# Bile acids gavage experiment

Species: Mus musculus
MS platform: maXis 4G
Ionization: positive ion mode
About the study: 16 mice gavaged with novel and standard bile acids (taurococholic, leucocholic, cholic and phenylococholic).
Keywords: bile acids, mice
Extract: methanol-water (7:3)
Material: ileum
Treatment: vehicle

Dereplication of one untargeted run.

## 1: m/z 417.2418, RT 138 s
417.2476 <38> precursor
399.2370 <15>
271.1790 <37> C15H21N5+•
255.1379 <7>
220.1342 <7>
215.1327 <12>
199.1049 <9>
197.1308 <8>
188.0695 <20> C11H10NO2+
187.1021 <10>
185.0887 <11>
175.1178 <100> C6H15N4O2+
173.1283 <17> C8H17N2O2+
173.0925 <11> C7H13N2O3+
171.1096 <7>
158.0913 <22> C6H12N3O2+
156.1064 <13>
146.0575 <12>
143.1154 <13>
141.0641 <7>
130.0985 <31>
130.0542 <9>
116.0747 <11>
115.0900 <11>
112.0895 <13>
110.0720 <9> C5H8N3+
102.0567 <11>
86.0965 <25> C5H12N+
Ion formula C17H33N6O6+; adduct and structure open. Confidence 0.95.
Ranked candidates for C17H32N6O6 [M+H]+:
  16% CC(C)CC(NC(=O)CCC(N)C(=O)O)C(=O)NC(CCCN=C(N)N)C(=O)O
  7% glutamylisoleucylarginine, CCC(C)C(NC(=O)C(N)CCC(=O)O)C(=O)NC(CCCN=C(N)N)C(=O)O
  4% glutamylleucylarginine, CC(C)CC(NC(=O)C(N)CCC(=O)O)C(=O)NC(CCCN=C(N)N)C(=O)O
  4% isoleucylglutamylarginine, CCC(C)C(N)C(=O)NC(CCC(=O)O)C(=O)NC(CCCN=C(N)N)C(=O)O
  4% leucylglutamylarginine, CC(C)CC(N)C(=O)NC(CCC(=O)O)C(=O)NC(CCCN=C(N)N)C(=O)O
  65% other

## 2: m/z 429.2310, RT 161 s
330.1604 <5>
295.1254 <7> C9H19N4O7+
253.1126 <3>
229.1128 <3>
227.0989 <7> C5H15N4O6+
225.1226 <4>
216.1402 <8>
215.1382 <100> C10H19N2O3+
215.1002 <3>
213.0867 <9> C9H13N2O4+
199.1033 <3>
198.0840 <4>
197.1040 <3>
195.0819 <4>
187.1050 <15>
186.0918 <3>
185.0908 <16> C8H13N2O3+
169.0965 <6> C8H13N2O2+
155.0878 <3>
147.0797 <4> C10H11O+
143.1166 <4>
141.1044 <3>
129.1029 <4> C6H13N2O+
125.0736 <4>
116.0733 <3>
101.0694 <3>
98.0604 <3>
84.0462 <4>
Ion C19H33N4O7+, likely [M+H]+ of C19H32N4O7; structure open. Class: Polypeptides. Confidence 0.92.
Ranked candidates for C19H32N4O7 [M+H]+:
  14% CC(C)C(N)C(=O)NC(CC(=O)O)C(=O)N1CCCC1C(=O)NC(C(=O)O)C(C)C (in silico)
  3% CC(C)C(NC(=O)C1CCCN1C(=O)C(NC(=O)C(N)CC(=O)O)C(C)C)C(=O)O (in silico)
  83% other

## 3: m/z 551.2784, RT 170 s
551.2781 <28> precursor
438.2320 <16> C20H32N5O6+
348.1557 <7> C17H22N3O5+
330.1411 <5> C12H20N5O6+
292.1692 <8>
291.1659 <44> C11H23N4O5+
283.1274 <5> C13H19N2O5+
274.1164 <8>
273.1566 <11>
262.1264 <7>
261.1245 <32> C17H15N3+•
257.1284 <5> C15H17N2O2+
217.0945 <8>
207.1111 <7>
204.1344 <50> C8H18N3O3+
187.1088 <9>
186.1229 <14> C8H16N3O2+
182.0834 <6>
147.1129 <23> C6H15N2O2+
145.0617 <5>
141.0701 <5> C11H9+
132.0761 <5> C4H10N3O2+
130.0865 <20> C6H12NO2+
129.1035 <30>
126.0556 <6> C6H8NO2+
121.0824 <9>
120.0813 <100> C8H10N+
102.0568 <6>
Ion C25H39N6O8+, likely [M+H]+ of C25H38N6O8; structure open. Class: Polypeptides. Confidence 0.96.
Ranked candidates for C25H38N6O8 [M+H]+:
  23% CC(=O)NC(C)C(=O)NC(Cc1ccccc1)C(=O)NC(CO)C(=O)NCC(=O)NC(CCCCN)C(=O)O (in silico)
  77% other

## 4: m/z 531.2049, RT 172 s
350.1326 <3>
294.1155 <2>
293.1107 <14>
266.1199 <5>
265.1180 <34> C13H17N2O4+
239.1023 <12> C11H15N2O4+
231.0947 <3>
229.1516 <2>
229.1187 <2>
220.0988 <2>
202.0850 <8>
193.0950 <6>
187.1067 <2>
186.1232 <2>
185.0901 <2>
183.0803 <3>
182.0796 <24> C7H10N4O2+•
175.1200 <2>
173.1276 <3>
173.0901 <2>
171.1133 <3>
169.0581 <2>
165.0550 <5> C9H9O3+
147.0452 <2>
137.0800 <6>
136.0760 <100> C8H10NO+
119.0461 <2>
102.0568 <4>
Ion C25H31N4O9+, likely [M+H]+ of C25H30N4O9; structure open. Class: Polypeptides. Confidence 0.98.
Ranked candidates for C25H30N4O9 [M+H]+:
  21% NC(Cc1ccc(O)cc1)C(=O)NC(CCC(=O)O)C(=O)NCC(=O)NC(Cc1ccc(O)cc1)C(=O)O (in silico)
  79% other

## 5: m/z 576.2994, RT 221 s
330.1210 <9>
245.1319 <17>
244.1398 <11> C9H18N5O3+
243.1314 <84> C9H17N5O3+•
229.1532 <10>
229.1245 <13> C12H21O2S+
217.1355 <52>
216.1384 <15>
215.1375 <100>
213.0898 <15>
203.1386 <15> C9H19N2O3+
201.1209 <22>
201.0853 <11> C6H11N5O3+•
197.1297 <26>
187.1092 <17> C11H13N3+•
173.0931 <11>
172.1110 <10> C12H14N+
159.0920 <12> C10H11N2+
157.1325 <9> C8H17N2O+
147.1128 <10> C6H15N2O2+
143.1178 <10> C7H15N2O+
141.0677 <10>
136.0759 <12> C8H10NO+
129.1015 <18> C6H13N2O+
120.0789 <10>
110.0716 <26> C5H8N3+
104.0565 <10>
86.0975 <22>
Ion C25H46N5O8S+, likely [M+H]+ of C25H45N5O8S; structure open. Confidence 0.94.

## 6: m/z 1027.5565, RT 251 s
1027.5613 <5> precursor
516.2895 <10>
515.2844 <21>
514.2808 <88>
499.2864 <2>
498.2835 <17>
497.2728 <27>
496.2704 <100>
482.2760 <2>
481.2794 <14>
480.2751 <74>
479.2633 <7>
478.2596 <27>
463.2702 <2>
462.2647 <14>
461.2527 <3>
460.2500 <11> C26H38NO4S+
335.2341 <3>
126.0219 <2> C2H8NO3S+
[2M+H]+ of C26H43NO7S; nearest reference CC(C=CC(=O)NCCS(=O)(=O)O)C1CCC2C3C(O)C(O)C4CC(O)CCC4(C)C3CCC12C, or a close isomer. Ambiguous: CC(CCC(=O)NCCS(=O)(=O)O)C1CCC2C3C(O)CC4CC(=O)CCC4(C)C3CC(O)C12C fits too.

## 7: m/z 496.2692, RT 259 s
460.2460 <8>
355.2591 <8>
353.2466 <21> C24H33O2+
337.2497 <13>
335.2333 <35>
319.2389 <8>
317.2233 <13>
237.1596 <7>
227.1425 <15> C16H19O+
223.1453 <9>
213.1642 <10> C16H21+
211.1447 <8>
208.0631 <14> C7H14NO4S+
199.1482 <12> C15H19+
197.1312 <10> C15H17+
185.1302 <12>
177.1257 <10>
175.1109 <10> C12H15O+
173.1306 <8>
161.1309 <10>
159.1160 <25> C12H15+
157.1004 <9> C12H13+
149.1326 <6> C11H17+
147.1165 <14> C11H15+
145.1019 <8> C11H13+
126.0223 <100> C2H8NO3S+
121.1006 <9> C9H13+
107.0838 <6>
Ion formula C26H42NO6S+; adduct and structure open. Class: Steroids and steroid derivatives. Confidence 1.00.

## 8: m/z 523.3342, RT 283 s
486.2565 <11>
469.3009 <28>
462.2623 <8>
452.2802 <29> C28H38NO4+ (loss of H9NO3)
355.2600 <9> C19H35N2O4+
339.2555 <8>
338.2511 <35>
337.2490 <100> C19H33N2O3+
320.2446 <18> C19H32N2O2+•
319.2412 <29>
296.2034 <12>
295.2023 <18> C16H27N2O3+
293.2236 <9>
269.1895 <8>
227.1778 <9>
227.1424 <13> C16H19O+
225.1577 <8>
223.1404 <17>
213.1593 <16> C11H21N2O2+
211.1461 <14>
209.1316 <20> C16H17+
199.1459 <12>
185.1374 <9>
172.0584 <8>
159.1174 <9> C12H15+
148.0029 <43>
145.1026 <10>
133.0609 <69> C4H9N2O3+
Level 3: C28H46N2O7 | [M+H]+ | Asn-CA or isomer | CC(CCC(=O)NC(CC(N)=O)C(=O)O)C1CCC2C3C(O)CC4CC(O)CCC4(C)C3CC(O)C12C

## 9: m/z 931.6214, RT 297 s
931.6221 <3> precursor
488.2935 <3>
468.3228 <4>
467.3185 <23>
466.3128 <87>
462.2692 <2>
450.3100 <2>
449.3069 <19>
448.3022 <54>
432.2953 <6>
431.2955 <25>
430.2931 <100> C26H40NO4+
414.2922 <3>
413.2840 <22>
412.2811 <84> C23H40O6+•
338.2527 <3>
337.2496 <11> C19H33N2O3+
319.2377 <3>
Ion formula C52H87N2O12+; adduct and structure open. Class: Steroids and steroid derivatives. Confidence 1.00.

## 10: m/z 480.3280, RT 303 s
427.3004 <20>
426.2981 <77> C27H40NO3+ (loss of 3 H2O)
338.2547 <26>
337.2511 <100> C24H33O+
319.2421 <71> C24H31+
309.2569 <14>
295.2420 <20>
295.2010 <16>
243.1720 <15>
241.1945 <15> C18H25+
227.1784 <27> C17H23+
227.1406 <64>
225.1606 <29>
215.1760 <13>
213.1618 <44>
209.1304 <50>
199.1470 <48> C15H19+
185.1329 <27> C14H17+
172.0962 <19> C8H14NO3+ (*C(C)CCC(=O)NC(C)C(=O)O)
171.1142 <23>
161.1321 <16> C12H17+
159.1171 <26> C12H15+
157.0997 <14>
147.1171 <17> C11H15+
145.0989 <13>
133.0995 <16>
126.0218 <14>
109.1021 <14>
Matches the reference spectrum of Ala-CA. Formula C27H45NO6, ion [M+H]+, structure CC(NC(=O)CCC(C)C1CCC2C3C(O)CC4CC(O)CCC4(C)C3CC(O)C12C)C(=O)O.

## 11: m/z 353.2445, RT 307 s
317.2277 <20>
297.1830 <24>
271.1662 <23>
253.1545 <21>
245.1531 <24> C16H21O2+
235.1462 <58>
227.1414 <27>
225.1636 <40> C17H21+
223.1482 <23> C17H19+
210.1398 <33> C16H18+•
209.1308 <59>
197.1310 <37>
196.1239 <43> C15H16+•
195.1143 <24>
186.1347 <16>
185.1312 <41> C14H17+
184.1230 <34>
183.1164 <91> C14H15+
182.1066 <24>
181.0982 <21>
171.1153 <40>
170.1059 <47>
169.1007 <48> C13H13+
157.1008 <73> C12H13+
155.0854 <34> C12H11+
145.1006 <80> C11H13+
143.0852 <100> C11H11+
142.0780 <17> C11H10+•
Ion formula C24H33O2+; adduct and structure open. Confidence 1.00.

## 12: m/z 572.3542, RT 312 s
519.3288 <21> C30H47O7+ (loss of C3H3N)
518.3233 <41>
338.2528 <21>
337.2519 <97> C24H33O+
320.2424 <13>
319.2411 <40> C24H31+
295.2376 <8>
295.2051 <9> C21H27O+
293.2232 <7>
264.1220 <21> C14H18NO4+
255.1747 <7> C18H23O+
241.1904 <7>
237.1651 <8>
227.1785 <9> C17H23+
227.1414 <21>
218.1169 <10> C13H16NO2+
213.1627 <15> C16H21+
211.1458 <10>
209.1305 <15>
199.1473 <13> C15H19+
187.1497 <10>
183.0847 <9>
182.0807 <100> C9H12NO3+
165.0535 <27> C9H9O3+
159.1150 <10>
136.0750 <40> C8H10NO+
123.0454 <8>
107.0856 <9> C8H11+
Ion formula C33H50NO7+; adduct and structure open. Confidence 1.00.
